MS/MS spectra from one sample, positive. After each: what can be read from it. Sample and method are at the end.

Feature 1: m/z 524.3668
	104.1065	537 C5H14NO+
	184.0720	999 C5H15NO4P+
	258.1084	29
	341.3028	32
	506.3575	106 C26H53NO6P+
	524.3675	181 C26H55NO7P+ (precursor)
lysophosphatidylcholine; LPC 18:0; C26H54NO7P; [M+H]+. RT 1714 s.

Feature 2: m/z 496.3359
	104.1065	461 C5H14NO+
	184.0720	999 C5H15NO4P+
	313.2715	32
	478.3256	87 C24H49NO6P+
	496.3360	158 C24H51NO7P+ (precursor)
Fragments are those of a lysophosphatidylcholine. Mass fits LPC 16:0, C24H50NO7P, as [M+H]+. RT 1621 s.

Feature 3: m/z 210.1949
	98.0960	255 C6H12N+
	113.1068	108 C6H13N2+
	138.1270	490 C9H16N+
	149.1192	111 C10H15N+•
	150.0902	134
	153.1092	72
	153.1376	999 C9H17N2+
	164.1060	83
	193.1688	170 C12H21N2+
	210.1953	313 C12H24N3+ (precursor)
C12H24N3+; most likely C12H23N3 as [M+H]+. No structure assigned. (p = 0.85). RT 1699 s.

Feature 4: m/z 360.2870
	91.0536	109 C7H7+
	93.0692	106 C7H9+
	95.0850	127 C7H11+
	105.0693	752 C8H9+
	107.0848	134 C8H11+
	109.1005	118 C8H13+
	119.0845	147 C9H11+
	122.0955	999 C8H12N+
	131.0848	147 C10H11+
	159.1156	105 C12H15+
The ion is C23H38NO2+. (p = 0.99). RT 1852 s.

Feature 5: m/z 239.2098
	124.1114	64 C8H14N+
	125.0954	28 C8H13O+
	138.1268	45 C9H16N+
	139.1108	32 C9H15O+
	164.1423	53 C11H18N+
	182.1527	278 C11H20NO+
	196.1682	73 C12H22NO+
	221.1999	82 C14H25N2+
	222.1837	110 C14H24NO+
	239.2101	999 C14H27N2O+ (precursor)
C14H27N2O+; most likely C14H26N2O as [M+H]+. No structure assigned. (p = 0.72). RT 1934 s.

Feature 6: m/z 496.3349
	104.1065	441 C5H14NO+
	184.0721	999 C5H15NO4P+
	313.2716	27
	478.3262	93 C24H49NO6P+
	496.3363	157 C24H51NO7P+ (precursor)
Fragments are those of a lysophosphatidylcholine. Mass fits LPC 16:0, C24H50NO7P, as [M+H]+. The spectrum gives chain length, not branching or attachment site. RT 1685 s.

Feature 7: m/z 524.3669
	104.1065	457 C5H14NO+
	184.0721	999 C5H15NO4P+
	258.1085	23
	341.3029	29
	506.3572	98 C26H53NO6P+
	524.3676	165 C26H55NO7P+ (precursor)
Fragments are those of a lysophosphatidylcholine. Mass fits LPC 18:0, C26H54NO7P, as [M+H]+. RT 1909 s.

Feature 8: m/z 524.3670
	104.1064	505 C5H14NO+
	184.0719	999 C5H15NO4P+
	258.1082	23
	341.3027	24
	506.3567	93 C26H53NO6P+
	524.3668	178 C26H55NO7P+ (precursor)
lysophosphatidylcholine; LPC 18:0; C26H54NO7P; [M+H]+. The spectrum gives chain length, not branching or attachment site. RT 1783 s.

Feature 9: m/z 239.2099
	98.0960	208 C6H12N+
	124.1115	215 C8H14N+
	125.0955	298 C8H13O+
	138.1270	161 C9H16N+
	139.1110	334 C9H15O+
	164.1424	229 C11H18N+
	182.1529	999 C11H20NO+
	196.1684	254 C12H22NO+
	222.1839	286 C14H24NO+
	239.2104	877 C14H27N2O+ (precursor)
C14H27N2O+; most likely C14H26N2O as [M+H]+. No structure assigned. (p = 0.72). RT 1874 s.

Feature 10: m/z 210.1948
	98.0959	230 C6H12N+
	113.1068	103 C6H13N2+
	138.1268	516 C9H16N+
	149.1189	131 C10H15N+•
	150.0904	125
	153.1091	74
	153.1376	999 C9H17N2+
	164.1060	75
	193.1685	147 C12H21N2+
	210.1955	397 C12H24N3+ (precursor)
C12H24N3+; most likely C12H23N3 as [M+H]+. No structure assigned. (p = 0.85). RT 1632 s.

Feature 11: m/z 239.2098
	124.1113	115 C8H14N+
	125.0953	77 C8H13O+
	138.1268	81 C9H16N+
	139.1109	94 C9H15O+
	164.1422	105 C11H18N+
	182.1527	525 C11H20NO+
	196.1682	139 C12H22NO+
	221.1998	98 C14H25N2+
	222.1837	190 C14H24NO+
	239.2102	999 C14H27N2O+ (precursor)
C14H27N2O+; most likely C14H26N2O as [M+H]+. No structure assigned. (p = 0.72). RT 1741 s.

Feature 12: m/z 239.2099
	124.1114	94 C8H14N+
	125.0953	52 C8H13O+
	138.1269	67 C9H16N+
	139.1109	64 C9H15O+
	164.1423	88 C11H18N+
	182.1528	430 C11H20NO+
	196.1683	115 C12H22NO+
	221.1999	94 C14H25N2+
	222.1838	159 C14H24NO+
	239.2102	999 C14H27N2O+ (precursor)
C14H27N2O+; most likely C14H26N2O as [M+H]+. No structure assigned. (p = 0.72). RT 1614 s.

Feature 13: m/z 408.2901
	95.0851	410 C7H11+
	107.0850	238 C8H11+
	109.1006	444 C8H13+
	121.1005	359 C9H13+
	123.1161	349 C9H15+
	135.1160	273 C10H15+
	136.0419	999 C4H10NO2S+
	137.1316	172 C10H17+
	149.1315	438 C11H17+
	163.1472	144 C12H19+
C24H42NO2S+; most likely C24H41NO2S as [M+H]+. No structure assigned. Class: Prenol lipids. (p = 0.95). RT 1626 s.
Ranked candidates for C24H41NO2S [M+H]+: COC(=O)C(N)CSCC=C(C)CCC=C(C)CCC=C(C)CCC=C(C)C 0.33 | COC(=O)C(CS)NCC=C(C)CCC=C(C)CCC=C(C)CCC=C(C)C 0.05 | COC(=O)C(N)CSC(C=C(C)CCC=C(C)C)CC=C(C)CCC=C(C)C 0.03 | none of these 0.59

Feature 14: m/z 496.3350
	104.1065	470 C5H14NO+
	184.0721	999 C5H15NO4P+
	313.2718	31
	478.3260	87 C24H49NO6P+
	496.3364	156 C24H51NO7P+ (precursor)
Level 3: LPC 16:0 | C24H50NO7P | [M+H]+. Branching and the place of the chain on the backbone are not determined. RT 1808 s.

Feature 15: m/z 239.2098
	124.1114	99 C8H14N+
	125.0954	60 C8H13O+
	138.1270	64 C9H16N+
	139.1110	68 C9H15O+
	164.1424	92 C11H18N+
	182.1528	448 C11H20NO+
	196.1684	112 C12H22NO+
	221.1999	99 C14H25N2+
	222.1839	164 C14H24NO+
	239.2103	999 C14H27N2O+ (precursor)
C14H27N2O+; most likely C14H26N2O as [M+H]+. No structure assigned. (p = 0.72). RT 1811 s.

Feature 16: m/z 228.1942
	95.0851	558 C7H11+
	97.1007	202 C7H13+
	109.1006	550 C8H13+
	119.0849	161 C9H11+
	133.1004	200 C10H13+
	175.1469	999 C13H19+
	193.1572	519 C13H21O+
	210.1837	695 C13H24NO+
	211.1678	228 C13H23O2+
	228.1940	613 C13H26NO2+ (precursor)
The ion is C13H26NO2+. Class: Fatty Acyls. (p = 1.00). RT 1630 s.

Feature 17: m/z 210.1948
	98.0958	248 C6H12N+
	138.1268	494 C9H16N+
	148.1112	84
	149.1191	94
	150.0903	148
	153.1092	103
	153.1375	999 C9H17N2+
	164.1061	96
	193.1684	172 C12H21N2+
	210.1951	350 C12H24N3+ (precursor)
C12H24N3+; most likely C12H23N3 as [M+H]+. No structure assigned. (p = 0.85). RT 1829 s.

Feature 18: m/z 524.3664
	104.1066	463 C5H14NO+
	184.0723	999 C5H15NO4P+
	258.1082	24
	341.3030	28
	506.3575	98 C26H53NO6P+
	524.3677	164 C26H55NO7P+ (precursor)
LPC 18:0, C26H54NO7P, [M+H]+; lysophosphatidylcholine by its class-specific fragments. RT 1977 s.

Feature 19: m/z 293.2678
	98.0959	283 C6H12N+
	124.1113	533 C8H14N+
	138.1268	999 C9H16N+
	153.1375	531 C9H17N2+
	164.1422	902 C11H18N+
	178.1579	545 C12H20N+
	221.1996	293 C14H25N2+
	236.2105	643 C14H26N3+
	250.2260	256 C15H28N3+
	293.2688	370 C17H33N4+ (precursor)
C17H33N4+; most likely C17H32N4 as [M+H]+. No structure assigned. (p = 0.95). RT 1607 s.

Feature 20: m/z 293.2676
	98.0958	323 C6H12N+
	124.1113	599 C8H14N+
	138.1268	999 C9H16N+
	153.1375	509 C9H17N2+
	164.1421	984 C11H18N+
	178.1578	570 C12H20N+
	221.1995	300 C14H25N2+
	236.2103	734 C14H26N3+
	250.2259	288 C15H28N3+
	293.2667	373 C17H33N4+ (precursor)
C17H33N4+; most likely C17H32N4 as [M+H]+. No structure assigned. (p = 0.95). RT 1748 s.

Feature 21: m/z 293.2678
	98.0959	329 C6H12N+
	124.1114	527 C8H14N+
	138.1269	999 C9H16N+
	153.1376	479 C9H17N2+
	164.1423	909 C11H18N+
	178.1579	542 C12H20N+
	221.1998	291 C14H25N2+
	236.2105	660 C14H26N3+
	250.2263	254 C15H28N3+
	293.2687	386 C17H33N4+ (precursor)
C17H33N4+; most likely C17H32N4 as [M+H]+. No structure assigned. (p = 0.95). RT 1896 s.

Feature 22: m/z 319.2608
	121.1004	144 C9H13+
	135.1159	86 C10H15+
	177.1626	79 C13H21+
	191.1779	67 C14H23+
	203.1779	87 C15H23+
	235.1675	96 C15H23O2+
	245.2246	133 C18H29+
	269.2245	125 C20H29+
	287.2348	220 C20H31O+
	319.2608	999 C21H35O2+ (precursor)
C21H34O2, seen as [M+H]+: FA 20:4 methyl ester. Belongs to fatty acid ester. RT 1931 s.

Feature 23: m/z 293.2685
	98.0959	296 C6H12N+
	124.1114	553 C8H14N+
	138.1269	999 C9H16N+
	153.1376	503 C9H17N2+
	164.1422	902 C11H18N+
	178.1579	536 C12H20N+
	221.1997	307 C14H25N2+
	236.2104	661 C14H26N3+
	250.2261	266 C15H28N3+
	293.2688	370 C17H33N4+ (precursor)
C17H33N4+; most likely C17H32N4 as [M+H]+. No structure assigned. (p = 0.95). RT 1672 s.

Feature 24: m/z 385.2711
	91.0538	966 C7H7+
	93.0694	999 C7H9+
	95.0851	620 C7H11+
	97.0644	649 C6H9O+
	105.0693	839 C8H9+
	109.0642	696 C7H9O+
	119.0850	806 C9H11+
	131.0848	721 C10H11+
	367.3350	715
	385.2714	752 C25H37O3+ (precursor)
The ion is C25H37O3+. (p = 1.00). RT 1872 s.

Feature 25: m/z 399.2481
	98.9837	58 H4O4P+
	101.0955	102 C6H13O+
	111.0431	48
	129.0538	40
	143.0094	126 C2H8O5P+
	199.0714	999 C6H16O5P+
	299.1596	329 C12H28O6P+
	353.3176	59
	381.3122	162
	399.2462	153 C18H40O7P+ (precursor)
C18H39O7P, [M+H]+: Tri(butoxyethyl)phosphate or an isomer (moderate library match). CCCCOCCOP(=O)(OCCOCCCC)OCCOCCCC. Class: Organic acids and derivatives / Organic phosphoric acids and derivatives. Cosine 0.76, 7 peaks. RT 1712 s.

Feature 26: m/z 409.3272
	95.0851	248 C7H11+
	109.1005	184 C8H13+
	121.1004	186 C9H13+
	149.1315	132 C11H17+
	151.0744	199 C9H11O2+
	205.1936	171 C15H25+
	219.2092	143 C16H27+
	299.2715	315 C22H35+
	317.2818	999 C22H37O+
	335.2923	154 C22H39O2+
The ion is C25H45O4+. (p = 0.99). RT 1694 s.

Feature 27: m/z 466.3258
	155.0095	34
	294.3137	999 C20H40N+
	312.3239	404 C20H42NO+
	392.2898	111 C20H43NO4P+
	448.3155	175 C23H47NO5P+
	466.3261	165 C23H49NO6P+ (precursor)
C23H49NO6P+; most likely C23H48NO6P as [M+H]+. No structure assigned. Class: Glycerophospholipids. (p = 0.98). RT 1613 s.

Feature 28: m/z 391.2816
	95.0850	141 C7H11+
	109.1005	137 C8H13+
	121.1004	110 C9H13+
	123.1163	75 C9H15+
	133.1006	54 C10H13+
	135.1161	78 C10H15+
	149.0223	999 C8H5O3+
	149.1316	55 C11H17+
	317.2816	89 C22H37O+
	331.2454	67
C24H39O4+; most likely C24H38O4 as [M+H]+. No structure assigned. (p = 1.00). RT 1629 s.

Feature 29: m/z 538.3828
	104.1065	548 C5H14NO+
	184.0720	999 C5H15NO4P+
	258.1080	25
	301.0569	23
	355.3182	33
	520.3725	102 C27H55NO6P+
	538.3834	183 C27H57NO7P+ (precursor)
lysophosphatidylcholine; LPC 19:0; C27H56NO7P; [M+H]+. RT 1612 s.

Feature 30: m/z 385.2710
	91.0538	665 C7H7+
	93.0695	737 C7H9+
	95.0851	423 C7H11+
	105.0694	526 C8H9+
	107.0850	414 C8H11+
	117.0693	319 C9H9+
	119.0850	580 C9H11+
	131.0848	525 C10H11+
	133.1005	384 C10H13+
	385.2714	999 C25H37O3+ (precursor)
The ion is C25H37O3+. (p = 1.00). RT 1953 s.

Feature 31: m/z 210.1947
	98.0959	257 C6H12N+
	113.1065	102 C6H13N2+
	138.1268	472 C9H16N+
	148.1112	79
	149.1187	104 C10H15N+•
	150.0901	119
	153.1093	98
	153.1375	999 C9H17N2+
	193.1689	162 C12H21N2+
	210.1951	312 C12H24N3+ (precursor)
C12H24N3+; most likely C12H23N3 as [M+H]+. No structure assigned. (p = 0.85). RT 1952 s.

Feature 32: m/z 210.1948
	98.0959	257 C6H12N+
	113.1065	107 C6H13N2+
	138.1267	468 C9H16N+
	148.1110	83
	149.1188	128 C10H15N+•
	150.0902	127
	153.1374	999 C9H17N2+
	164.1060	87
	193.1684	152 C12H21N2+
	210.1949	317 C12H24N3+ (precursor)
C12H24N3+; most likely C12H23N3 as [M+H]+. No structure assigned. (p = 0.85). RT 1889 s.

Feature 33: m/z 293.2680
	98.0960	313 C6H12N+
	124.1114	557 C8H14N+
	138.1270	999 C9H16N+
	153.1377	530 C9H17N2+
	164.1424	935 C11H18N+
	178.1580	554 C12H20N+
	221.1999	316 C14H25N2+
	236.2106	722 C14H26N3+
	250.2263	283 C15H28N3+
	293.2663	344 C17H33N4+ (precursor)
C17H33N4+; most likely C17H32N4 as [M+H]+. No structure assigned. (p = 0.95). RT 1834 s.

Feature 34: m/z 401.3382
	95.0850	62 C7H11+
	97.0643	251 C6H9O+
	149.0950	61 C10H13O+
	177.1261	341 C12H17O+
	207.2093	66 C15H27+
	257.1883	85 C18H25O+
	271.2039	82 C19H27O+
	365.3178	179 C27H41+
	383.3284	877 C27H43O+
	401.3391	999 C27H45O2+ (precursor)
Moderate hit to 7-alpha-hydroxy-4-cholesten-3-one, CC(C)CCCC(C)C1CCC2C3C(O)CC4=CC(=O)CCC4(C)C3CCC12C; C27H44O2 as [M+H]+. The formula is firmer than the structure. Alternative with the same formula: 7alpha-Hydroxy-4-cholesten-3-one (CC(C)CCCC(C)C1CCC2C3C(O)C=C4CC(=O)CCC4(C)C3CCC12C). Belongs to Lipids and lipid-like molecules > Steroids and steroid derivatives. RT 1794 s.

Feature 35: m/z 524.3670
	104.1065	545 C5H14NO+
	184.0720	999 C5H15NO4P+
	258.1083	26
	341.3029	27
	506.3572	98 C26H53NO6P+
	524.3676	187 C26H55NO7P+ (precursor)
Lipid: LPC 18:0 (C26H54NO7P, [M+H]+). RT 1647 s.

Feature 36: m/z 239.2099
	98.0960	28 C6H12N+
	124.1115	67 C8H14N+
	138.1270	40 C9H16N+
	139.1109	33 C9H15O+
	164.1423	51 C11H18N+
	182.1528	274 C11H20NO+
	196.1684	66 C12H22NO+
	221.2000	85 C14H25N2+
	222.1839	111 C14H24NO+
	239.2103	999 C14H27N2O+ (precursor)
C14H27N2O+; most likely C14H26N2O as [M+H]+. No structure assigned. (p = 0.72). RT 1679 s.

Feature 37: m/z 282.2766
	95.0851	85 C7H11+
	97.1007	121 C7H13+
	111.1163	84 C8H15+
	114.0907	91 C6H12NO+
	128.1063	82 C7H14NO+
	135.1160	108 C10H15+
	149.1314	94 C11H17+
	247.2404	289 C18H31+
	265.2510	247 C18H33O+
	282.2772	999 C18H36NO+ (precursor)
FA 18:1 amide, C18H35NO, [M+H]+ (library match). Double-bond position and branching are not determined. Class: fatty acid amide. RT 1591 s.

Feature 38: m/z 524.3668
	104.1065	490 C5H14NO+
	184.0720	999 C5H15NO4P+
	258.1086	25
	341.3030	27
	506.3572	106 C26H53NO6P+
	524.3674	178 C26H55NO7P+ (precursor)
LPC 18:0, C26H54NO7P, [M+H]+; lysophosphatidylcholine by its class-specific fragments. Branching and the place of the chain on the backbone are not determined. RT 1849 s.

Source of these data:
Sample origin: Mus musculus
Sample: material: lung; method: LC-MS/MS lipidomics, HSS T3 column, Velos Orbitrap, positive mode; strain: C57BL/6J
Dataset: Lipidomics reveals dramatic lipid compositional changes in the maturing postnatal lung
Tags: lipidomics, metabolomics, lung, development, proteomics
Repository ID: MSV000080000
